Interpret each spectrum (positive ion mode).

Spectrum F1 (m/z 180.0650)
95.9726	57
97.0295	93	C5H5O2+ loss of C4H5NO
105.0339	999	C7H5O+ loss of C2H5NO2
112.0859	57
127.1150	55
135.0863	126
163.0804	87
163.1144	100
175.1174	87
180.0649	578	precursor
Call: Composition C9H10NO3+; not identified further. Eluted at 113 s.

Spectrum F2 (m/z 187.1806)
169.0747	27
170.1536	320	C10H20NO+ loss of NH3
171.1484	14	C9H19N2O+ loss of CH4
187.1813	999	precursor
Call: Ion C10H23N2O+, likely [M+H]+ of C10H22N2O; structure open. Eluted at 123 s.

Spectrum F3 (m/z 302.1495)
109.0747	33	C6H9N2+
124.0878	165	C6H10N3+
125.0928	29
143.1036	22
170.0922	296	C7H12N3O2+
171.0997	38
256.1447	75	C15H18N3O+ loss of CH2O2
284.1061	20
284.1488	30
302.1503	999	precursor
Call: Ion C16H20N3O3+, likely [M+H]+ of C16H19N3O3; structure open. Eluted at 134 s.

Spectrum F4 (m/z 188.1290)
118.0876	967	C5H12NO2+ loss of C4H6O
127.1131	64	C8H15O+ loss of CH3NO2
142.0853	58	C7H12NO2+ loss of C2H6O
142.1065	209
142.1243	326	C8H16NO+ loss of CH2O2
143.0959	55
143.1324	80
160.0744	102
170.1164	460	C9H16NO2+ loss of H2O
188.1301	999	precursor
Call: Ion C9H18NO3+, likely [M+H]+ of C9H17NO3; structure open. Eluted at 162 s.

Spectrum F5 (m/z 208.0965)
76.0393	351	C2H6NO2+
99.0835	61
105.0714	935	C8H9+ (*CCc1ccccc1)
106.0719	80
133.0663	291	C9H9O+ (*C(=O)CCc1ccccc1)
134.0726	74
190.0817	106
191.0847	42
196.9828	41
208.0967	999	precursor
Call: [M+H]+ of C11H13NO3: Phenylpropionylglycine, O=C(O)CNC(=O)CCc1ccccc1. Eluted at 164 s.
Possible structures for C11H13NO3 [M+H]+ (probability): 0.92 Phenylpropionylglycine, O=C(O)CNC(=O)CCc1ccccc1; 0.08 something else

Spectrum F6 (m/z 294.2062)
105.0706	147	C8H9+
151.1132	24	C10H15O+
192.1029	66	C11H14NO2+
216.1781	80
234.1851	135	C15H24NO+ loss of C2H4O2
235.1775	31
275.1987	32
276.1931	122	C17H26NO2+ loss of H2O
277.2017	40
294.2062	999	precursor
Call: Composition C17H28NO3+; not identified further. Eluted at 214 s.

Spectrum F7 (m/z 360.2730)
163.0763	231	C10H11O2+
174.1088	22
174.1476	200	C9H20NO2+
175.1538	30
246.1710	66	C12H24NO4+
293.2037	32
311.2179	39
342.2641	59	C19H36NO4+ loss of H2O
358.2557	39
360.2729	999	precursor
Call: Formula only (level 4): C19H37NO5, [M+H]+. Eluted at 217 s.

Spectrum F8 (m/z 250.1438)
105.0628	128
118.0848	829	C5H12NO2+
119.0726	144
133.0652	179	C9H9O+
166.0843	416
204.1382	473	C13H18NO+ loss of CH2O2
205.1462	282
223.1269	159
232.1318	225	C14H18NO2+ loss of H2O
250.1410	999	precursor
Call: Composition C14H20NO3+; not identified further. Eluted at 229 s.

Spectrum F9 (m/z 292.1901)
93.0712	56	C7H9+
105.0712	395	C8H9+
106.0759	70
122.0957	80	C8H12N+
179.1086	63	C11H15O2+
246.1867	64	C16H24NO+ loss of CH2O2
274.1800	999	C17H24NO2+ loss of H2O
275.1186	58
275.1873	231
292.1868	362
Call: Ion C17H26NO3+, likely [M+H]+ of C17H25NO3; structure open. Eluted at 251 s.

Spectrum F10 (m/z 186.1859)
88.0741	17	C4H10NO+ loss of C7H14
109.0705	8
116.1060	117	C6H14NO+ loss of C5H10
117.1122	16
167.0982	23
169.0959	7
186.1849	999	precursor
Call: Ion C11H24NO+, likely [M+H]+ of C11H23NO; structure open. Eluted at 281 s.
Possible structures for C11H23NO [M+H]+ (probability): 0.27 N-pentylhexanamide, CCCCCNC(=O)CCCCC; 0.04 N-nonylacetamide, CCCCCCCCCNC(C)=O; 0.69 something else

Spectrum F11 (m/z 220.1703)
99.0824	13
105.0707	169	C8H9+
106.0766	25
122.0974	219	C8H12N+ loss of C6H10O
123.0990	22
220.1699	999	precursor
Call: Ion C14H22NO+, likely [M+H]+ of C14H21NO; structure open. Likely class: Fatty Acyls. Eluted at 285 s.
Possible structures for C14H21NO [M+H]+ (probability): 0.13 3-methyl-N-(2-phenylethyl)pentanamide, CCC(C)CC(=O)NCCc1ccccc1; 0.09 Phenylethylamide 219.2, CCCCCC(=O)NCCc1ccccc1; 0.78 something else

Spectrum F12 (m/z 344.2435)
105.0347	267	C7H5O+
163.0761	675	C10H11O2+
263.2026	235	C17H27O2+ loss of CH7NO3
273.1855	330	C18H25O2+ loss of H9NO3
291.1990	988
292.2021	171
309.1660	185
309.2057	999	C18H29O4+ loss of H2O + NH3
310.2068	173
327.2178	253	C18H31O5+ loss of NH3
Call: Composition C18H34NO5+; not identified further. Eluted at 287 s.

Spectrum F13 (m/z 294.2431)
99.0845	140
161.1323	135	C12H17+
179.1448	249	C12H19O+
189.1043	119
196.1682	445	C12H22NO+ loss of C6H10O
259.2117	171
275.2026	205
277.2136	999	C18H29O2+ loss of NH3
278.2051	156
294.2397	828	precursor
Call: Composition C18H32NO2+; not identified further. Eluted at 333 s.
Possible structures for C18H28O2 [M+NH4]+ (probability): 0.10 19 norandrosterone, CC12CCC3C4CCC(O)CC4CCC3C1CCC2=O; 0.90 something else

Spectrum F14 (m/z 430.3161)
130.0504	167	C5H8NO3+
148.0620	474	C5H10NO4+
163.0780	55
195.1380	46	C12H19O2+
351.2596	68
412.3036	999	C23H42NO5+ loss of H2O
413.3082	348
414.2999	53
428.2919	96
428.3728	65
Call: Ion C23H44NO6+, likely [M+H]+ of C23H43NO6; structure open. Eluted at 340 s.
Possible structures for C23H43NO6 [M+H]+ (probability): 0.30 2-(12-hydroxyoctadecanoylamino)pentanedioic acid, CCCCCCC(O)CCCCCCCCCCC(=O)NC(CCC(=O)O)C(=O)O; 0.09 3-hydroxyoctadecanoyl glutamic acid, CCCCCCCCCCCCCCCC(O)CC(=O)NC(CCC(=O)O)C(=O)O (in silico); 0.61 something else

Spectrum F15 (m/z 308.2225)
125.0989	29
164.1077	286	C10H14NO+
189.1153	50
192.1378	575	C12H18NO+
193.1407	64
262.2153	51	C17H28NO+ loss of CH2O2
290.2104	478	C18H28NO2+ loss of H2O
291.2100	116
293.2125	55
308.2227	999	precursor
Call: Ion C18H30NO3+, likely [M+H]+ of C18H29NO3; structure open. Eluted at 341 s.
Possible structures for C18H29NO3 [M+H]+ (probability): 0.15 CCCCCc1ccc(C(=O)CCCCCCCC(=O)O)[nH]1 (in silico); 0.85 something else

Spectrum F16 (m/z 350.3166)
95.0611	190	C5H7N2+
95.0840	9	C7H11+
96.0663	20
112.0880	182	C5H10N3+
113.0921	9
256.2560	10
315.2031	10
331.3032	9
332.3069	16	C21H38N3+ loss of H2O
350.3161	999	precursor
Call: Ion C21H40N3O+, likely [M+H]+ of C21H39N3O; structure open. Eluted at 348 s.

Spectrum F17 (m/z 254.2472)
97.1025	30	C7H13+
111.0798	35	C7H11O+
111.1233	21
114.0942	22
121.0990	20
135.1153	23	C10H15+
219.2116	96	C16H27+ loss of H2O + NH3
237.2198	125	C16H29O+ loss of NH3
238.2282	28
254.2472	999	precursor
Call: Composition C16H32NO+; not identified further. Eluted at 396 s.

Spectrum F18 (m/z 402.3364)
93.0738	16
121.0376	25
121.0649	321	C8H9O+
122.0712	24
138.0937	127
247.2425	41	C18H31+
265.2623	22
282.2714	20
301.1945	26
402.3345	999	precursor
Call: Composition C26H44NO2+; not identified further. Eluted at 449 s.

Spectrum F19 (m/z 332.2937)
105.0701	232	C8H9+
106.0741	16
122.0965	129	C8H12N+
123.1000	15
149.0620	11
228.2182	12
332.2942	999	precursor
Call: Ion C22H38NO+, likely [M+H]+ of C22H37NO; structure open. Eluted at 452 s.
Possible structures for C22H37NO [M+H]+ (probability): 0.30 phenylethylamide 331, CCCCCCCCCCCCCC(=O)NCCc1ccccc1; 0.70 something else

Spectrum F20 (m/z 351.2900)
99.0823	45	C6H11O+
121.1028	43	C9H13+
151.1140	62
161.1320	61	C12H17+
179.1417	195	C12H19O+
189.1203	48
245.1743	65
277.2168	999	C18H29O2+ loss of C4H10O
278.2192	222
351.2899	322	precursor
Call: Composition C22H39O3+; not identified further. Eluted at 467 s.

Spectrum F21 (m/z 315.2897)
95.0871	107	C7H11+
123.1169	61	C9H15+
137.1302	46
149.0604	130
150.0664	47
239.2355	999	C16H31O+ loss of C3H8O2
240.2395	157
297.2787	588	C19H37O2+ loss of H2O
298.2859	78
315.2859	114	precursor
Call: Level 3: related to the [M+H]+ ion of Ceratodictyol, CCCCCCCCCCC(O)C=CCCCOCC(O)CO, with -O (-15.9949 Da). 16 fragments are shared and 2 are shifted. Formula C19H38O3, [M+H]+. Likely change: one oxygen fewer (a deoxy form). The link is tentative. Eluted at 473 s.

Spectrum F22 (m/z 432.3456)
120.0815	424	C8H10N+
126.0632	125
147.1169	160	C11H15+
148.0517	112
166.0474	256
166.0878	999	C9H12NO2+
167.0834	168
378.3219	139
417.3834	134
432.3514	701	precursor
Call: Composition C27H46NO3+; not identified further. Eluted at 484 s.

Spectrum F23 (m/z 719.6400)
360.3248	999	C24H42NO+
361.3267	241
382.3084	181	C26H40NO+
383.3073	55	C25H39N2O+
Call: Composition C48H83N2O2+; not identified further. Eluted at 486 s.

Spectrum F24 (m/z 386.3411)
95.0903	22
105.0410	49
105.0700	256	C8H9+
122.0759	25
122.0957	130	C8H12N+
123.0443	75
123.0986	34
130.0484	24
148.0637	43
386.3377	999	precursor
Call: Ion C26H44NO+, likely [M+H]+ of C26H43NO; structure open. Eluted at 490 s.

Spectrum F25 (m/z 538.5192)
236.2354	49
252.2793	57
264.2693	999	C18H34N+
265.2678	199
282.2860	65
502.5014	66	C34H64NO+ loss of 2 H2O
520.5057	607	C34H66NO2+ loss of H2O
521.5151	261
522.4972	42
522.5287	41
Call: Tentative: Cer 18:1;O2/16:0 (C34H67NO3, [M+H]+). Eluted at 592 s.

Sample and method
Species: Homo sapiens
Acquired on: maXis
Study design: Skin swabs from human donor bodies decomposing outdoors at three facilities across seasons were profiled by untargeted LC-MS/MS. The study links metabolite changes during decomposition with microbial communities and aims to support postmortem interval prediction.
Clinical group: deceased
Material: skin swab
Extract: 80% methanol
Treatment: decomposition of donor body outdoors
Method: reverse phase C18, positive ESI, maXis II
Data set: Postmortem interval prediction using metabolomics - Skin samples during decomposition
